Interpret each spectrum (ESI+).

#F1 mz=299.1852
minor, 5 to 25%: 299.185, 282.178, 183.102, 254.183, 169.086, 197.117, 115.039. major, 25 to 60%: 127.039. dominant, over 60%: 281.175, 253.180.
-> Peaks explained: 281.175 C16H25O4+, 253.180 C15H25O3+, 197.117 C11H17O3+, 183.102 C10H15O3+, 169.086 C9H13O3+, 127.039 C6H7O3+. Ion C16H27O5+, likely [M+H]+ of C16H26O5; structure open. Estimated probability 0.99. Retention time: 5.5 min.

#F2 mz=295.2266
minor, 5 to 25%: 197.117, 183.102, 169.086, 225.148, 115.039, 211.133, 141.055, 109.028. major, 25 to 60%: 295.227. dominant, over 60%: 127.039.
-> Fragments: 197.117 C11H17O3+, 127.039 C6H7O3+. Ion formula C18H31O3+; adduct and structure open. Estimated probability 1.00. Retention time: 6.7 min.

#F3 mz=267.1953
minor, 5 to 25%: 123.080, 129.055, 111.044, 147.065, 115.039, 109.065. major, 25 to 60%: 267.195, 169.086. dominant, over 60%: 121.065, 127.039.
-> Assigned ions: 169.086 C9H13O3+, 127.039 C6H7O3+, 123.080 C8H11O+, 121.065 C8H9O+. Ion formula C16H27O3+; adduct and structure open. Estimated probability 1.00. Retention time: 5.9 min.

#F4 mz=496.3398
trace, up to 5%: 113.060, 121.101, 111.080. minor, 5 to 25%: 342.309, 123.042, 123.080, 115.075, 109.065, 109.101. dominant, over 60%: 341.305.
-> Fragment formulas: 341.305 C21H41O3+, 123.080 C8H11O+. Ion formula C24H51NO7P+; adduct and structure open. Likely class: Glycerophospholipids. Estimated probability 0.97. Retention time: 7.7 min.

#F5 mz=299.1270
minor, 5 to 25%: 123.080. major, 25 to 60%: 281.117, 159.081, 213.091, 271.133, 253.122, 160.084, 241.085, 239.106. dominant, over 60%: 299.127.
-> Fragment formulas: 281.117 C18H17O3+, 213.091 C14H13O2+, 159.081 C11H11O+. Ion formula C18H19O4+; adduct and structure open. Estimated probability 0.98. Retention time: 4.5 min.
Ranked candidates: Lentinellic acid, CC1(C)CC2C3OC(=O)C(C(=O)O)=CC3=C3C(=O)CC3(C)C2C1 as [M+H-H2O]+ (13%); CC1(C)OC(=O)C=C1C1=C(c2ccccc2)C(C)(C)OC1=O as [M+H]+ (5%); none of these (82%)

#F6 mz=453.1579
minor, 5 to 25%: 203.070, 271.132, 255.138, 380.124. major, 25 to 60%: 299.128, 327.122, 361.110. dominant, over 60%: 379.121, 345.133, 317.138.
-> Fragment formulas: 379.121 C19H23O6S+, 299.128 C18H19O4+. Ion C22H29O8S+, likely [M+H]+ of C22H28O8S; structure open. Estimated probability 0.95. Retention time: 5.0 min.

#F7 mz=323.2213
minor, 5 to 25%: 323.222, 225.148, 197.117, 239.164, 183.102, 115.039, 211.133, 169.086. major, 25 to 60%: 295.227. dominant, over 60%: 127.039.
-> Peaks explained: 295.227 C18H31O3+, 225.148 C13H21O3+, 127.039 C6H7O3+. Ion formula C19H31O4+; adduct and structure open. Estimated probability 0.96. Retention time: 6.8 min.

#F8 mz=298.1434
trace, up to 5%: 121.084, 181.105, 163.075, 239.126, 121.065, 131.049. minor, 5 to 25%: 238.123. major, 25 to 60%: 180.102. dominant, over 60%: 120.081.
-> Fragments: 238.123 C16H16NO+, 180.102 C10H14NO2+, 120.081 C8H10N+. Ion formula C18H20NO3+; adduct and structure open. Likely class: Carboxylic acids and derivatives. Estimated probability 1.00. Retention time: 5.6 min.

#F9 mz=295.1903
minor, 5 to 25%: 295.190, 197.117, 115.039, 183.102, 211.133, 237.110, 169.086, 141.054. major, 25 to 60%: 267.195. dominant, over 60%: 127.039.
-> Fragments: 267.195 C16H27O3+, 197.117 C11H17O3+, 127.039 C6H7O3+. Ion formula C17H27O4+; adduct and structure open. Estimated probability 0.99. Retention time: 5.9 min.

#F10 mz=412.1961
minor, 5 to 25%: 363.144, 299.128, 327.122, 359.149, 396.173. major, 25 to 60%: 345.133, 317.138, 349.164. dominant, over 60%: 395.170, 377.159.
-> Main product ions: 395.170 C20H27O8+, 377.159 C20H25O7+, 359.149 C20H23O6+, 349.164 C19H25O6+, 327.122 C19H19O5+, 299.128 C18H19O4+. Ion C20H30NO8+, likely [M+NH4]+ of C20H26O8; structure open. Estimated probability 0.99. Retention time: 4.7 min.

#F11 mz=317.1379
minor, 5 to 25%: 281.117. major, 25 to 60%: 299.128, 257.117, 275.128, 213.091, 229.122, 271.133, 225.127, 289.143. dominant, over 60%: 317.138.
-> Ion formula C18H21O5+; adduct and structure open. Estimated probability 1.00. Retention time: 4.5 min.

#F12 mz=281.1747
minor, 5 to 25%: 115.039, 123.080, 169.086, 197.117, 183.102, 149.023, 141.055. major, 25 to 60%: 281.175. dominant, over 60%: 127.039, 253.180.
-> Peaks explained: 253.180 C15H25O3+, 127.039 C6H7O3+, 115.039 C5H7O3+. Ion formula C16H25O4+; adduct and structure open. Estimated probability 0.99. Retention time: 5.5 min.

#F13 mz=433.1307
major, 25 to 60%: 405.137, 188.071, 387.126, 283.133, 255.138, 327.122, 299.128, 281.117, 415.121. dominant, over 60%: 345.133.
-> Ion formula C22H25O7S+; adduct and structure open. This ion alone may not settle the call. Estimated probability 0.92. Retention time: 4.9 min.

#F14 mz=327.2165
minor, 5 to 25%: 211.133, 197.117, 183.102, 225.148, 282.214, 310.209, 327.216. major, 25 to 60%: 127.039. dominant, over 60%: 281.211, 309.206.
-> Ion C18H31O5+, likely [M+H]+ of C18H30O5; structure open. Estimated probability 0.99. Retention time: 6.4 min.

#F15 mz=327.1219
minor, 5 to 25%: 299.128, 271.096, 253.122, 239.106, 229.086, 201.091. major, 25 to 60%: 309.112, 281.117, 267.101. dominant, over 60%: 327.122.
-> Fragments: 309.112 C19H17O4+, 299.128 C18H19O4+, 281.117 C18H17O3+, 267.101 C17H15O3+. Ion formula C19H19O5+; adduct and structure open. Estimated probability 1.00. Retention time: 4.6 min.

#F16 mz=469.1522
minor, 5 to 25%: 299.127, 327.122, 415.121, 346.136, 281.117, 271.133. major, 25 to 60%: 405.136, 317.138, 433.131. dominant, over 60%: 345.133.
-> Ion formula C22H29O9S+; adduct and structure open. This ion alone may not settle the call. Estimated probability 0.92. Retention time: 4.9 min.

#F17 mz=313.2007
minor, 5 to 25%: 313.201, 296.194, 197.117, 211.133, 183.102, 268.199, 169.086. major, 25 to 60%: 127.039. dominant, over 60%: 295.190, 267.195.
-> Fragment formulas: 295.190 C17H27O4+, 267.195 C16H27O3+, 127.039 C6H7O3+. Ion C17H29O5+, likely [M+H]+ of C17H28O5; structure open. Estimated probability 0.96. Retention time: 5.9 min.

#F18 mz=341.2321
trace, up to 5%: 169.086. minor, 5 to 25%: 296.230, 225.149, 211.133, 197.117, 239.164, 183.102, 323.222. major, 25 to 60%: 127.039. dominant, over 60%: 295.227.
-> Fragments: 295.227 C18H31O3+, 239.164 C14H23O3+, 225.149 C13H21O3+, 211.133 C12H19O3+, 197.117 C11H17O3+, 127.039 C6H7O3+. Ion C19H33O5+, likely [M+H]+ of C19H32O5; structure open. Estimated probability 0.95. Retention time: 6.8 min.

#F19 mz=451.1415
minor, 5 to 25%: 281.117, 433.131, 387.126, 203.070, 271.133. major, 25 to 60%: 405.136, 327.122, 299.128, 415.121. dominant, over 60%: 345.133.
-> Fragments: 405.136 C21H25O6S+, 327.122 C19H19O5+. Ion C22H27O8S+, likely [M+H]+ of C22H26O8S; structure open. Estimated probability 0.94. Retention time: 4.9 min.

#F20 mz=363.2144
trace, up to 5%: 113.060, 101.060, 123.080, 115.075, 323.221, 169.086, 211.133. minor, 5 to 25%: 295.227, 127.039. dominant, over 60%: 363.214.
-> Ion formula C19H32NaO5+; adduct and structure open. This ion alone may not settle the call. Estimated probability 0.94. Retention time: 6.8 min.

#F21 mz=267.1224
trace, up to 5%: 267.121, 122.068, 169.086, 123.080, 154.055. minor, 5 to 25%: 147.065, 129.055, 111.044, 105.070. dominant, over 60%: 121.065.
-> Ion formula C14H19O5+; adduct and structure open. Estimated probability 0.99. Retention time: 5.9 min.

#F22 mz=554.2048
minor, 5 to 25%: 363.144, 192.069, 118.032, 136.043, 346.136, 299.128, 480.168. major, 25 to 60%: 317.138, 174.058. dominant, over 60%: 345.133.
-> Assigned ions: 192.069 C7H14NO3S+, 174.058 C7H12NO2S+, 136.043 C4H10NO2S+, 118.032 C4H8NOS+. Ion C26H36NO10S+, likely [M+H]+ of C26H35NO10S; structure open. Likely class: Carboxylic acids and derivatives. Estimated probability 0.94. Retention time: 4.9 min.

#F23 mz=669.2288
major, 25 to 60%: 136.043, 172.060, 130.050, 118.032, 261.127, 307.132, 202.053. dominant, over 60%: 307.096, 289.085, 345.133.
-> Assigned ions: 172.060 C7H10NO4+, 136.043 C4H10NO2S+. Formula only (level 4): ion C23H46N2O16PS+; adduct uncertain. Retention time: 4.4 min.

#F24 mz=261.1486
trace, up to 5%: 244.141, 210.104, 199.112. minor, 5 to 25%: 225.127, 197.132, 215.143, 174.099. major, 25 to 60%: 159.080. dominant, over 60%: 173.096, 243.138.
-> Assigned ions: 243.138 C16H19O2+, 225.127 C16H17O+, 215.143 C15H19O+, 197.132 C15H17+, 173.096 C12H13O+, 159.080 C11H11O+. Ion formula C16H21O3+; adduct and structure open. Estimated probability 1.00. Retention time: 6.2 min.

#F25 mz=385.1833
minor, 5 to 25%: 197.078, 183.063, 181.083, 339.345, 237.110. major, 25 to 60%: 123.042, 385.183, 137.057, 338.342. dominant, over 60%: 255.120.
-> Main product ions: 255.120 C11H20NaO5+, 197.078 C8H14NaO4+, 183.063 C7H12NaO4+, 181.083 C8H14NaO3+, 137.057 C6H10NaO2+, 123.042 C5H8NaO2+. Ion C17H30NaO8+, likely [M+Na]+ of C17H30O8; structure open. Estimated probability 0.90. Retention time: 8.5 min.

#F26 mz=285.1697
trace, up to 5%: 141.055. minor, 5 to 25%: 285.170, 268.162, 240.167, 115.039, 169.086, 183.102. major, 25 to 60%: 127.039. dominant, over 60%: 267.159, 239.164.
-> Peaks explained: 267.159 C15H23O4+, 239.164 C14H23O3+. Ion C15H25O5+, likely [M+H]+ of C15H24O5; structure open. Estimated probability 0.99. Retention time: 5.0 min.

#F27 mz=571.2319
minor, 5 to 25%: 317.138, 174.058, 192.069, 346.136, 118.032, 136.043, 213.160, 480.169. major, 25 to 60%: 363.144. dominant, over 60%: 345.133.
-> Ion formula C26H39N2O10S+; adduct and structure open. This ion alone may not settle the call. Estimated probability 0.91. Retention time: 4.9 min.

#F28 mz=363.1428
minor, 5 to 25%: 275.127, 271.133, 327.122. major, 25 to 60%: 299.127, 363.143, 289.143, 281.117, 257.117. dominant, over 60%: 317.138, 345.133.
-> Main product ions: 299.127 C18H19O4+, 289.143 C17H21O4+, 281.117 C18H17O3+, 275.127 C16H19O4+, 271.133 C17H19O3+, 257.117 C16H17O3+. Ion formula C19H23O7+; adduct and structure open. Estimated probability 1.00. Retention time: 4.5 min.

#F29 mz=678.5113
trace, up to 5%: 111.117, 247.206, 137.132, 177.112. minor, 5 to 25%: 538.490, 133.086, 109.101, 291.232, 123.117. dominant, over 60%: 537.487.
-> Main product ions: 537.487 C34H65O4+, 291.232 C19H31O2+, 123.117 C9H15+, 109.101 C8H13+. Ion formula C36H73NO8P+; adduct and structure open. Likely class: Glycerophospholipids. Estimated probability 1.00. Retention time: 7.6 min.

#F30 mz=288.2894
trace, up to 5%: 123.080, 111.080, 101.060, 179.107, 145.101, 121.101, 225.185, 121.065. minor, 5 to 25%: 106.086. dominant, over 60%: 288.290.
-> Fragments: 111.080 C7H11O+, 101.060 C5H9O2+. Ion formula C17H38NO2+; adduct and structure open. Likely class: Fatty Acyls. Estimated probability 0.99. Retention time: 5.7 min.

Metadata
Sample origin: Streptomyces sp.
Mass spectrometer: Q Exactive
Study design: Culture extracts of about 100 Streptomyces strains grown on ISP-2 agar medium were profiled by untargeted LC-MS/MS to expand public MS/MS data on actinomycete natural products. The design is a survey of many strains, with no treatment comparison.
Sample metadata: method: C18 reversed phase, positive mode DDA, Q Exactive; material: culture extract; extract: methanol; time: 14 days; medium: ISP-2 agar
Study: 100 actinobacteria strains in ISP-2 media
Keywords: Streptomyces, Natural Products, Actinobacteria
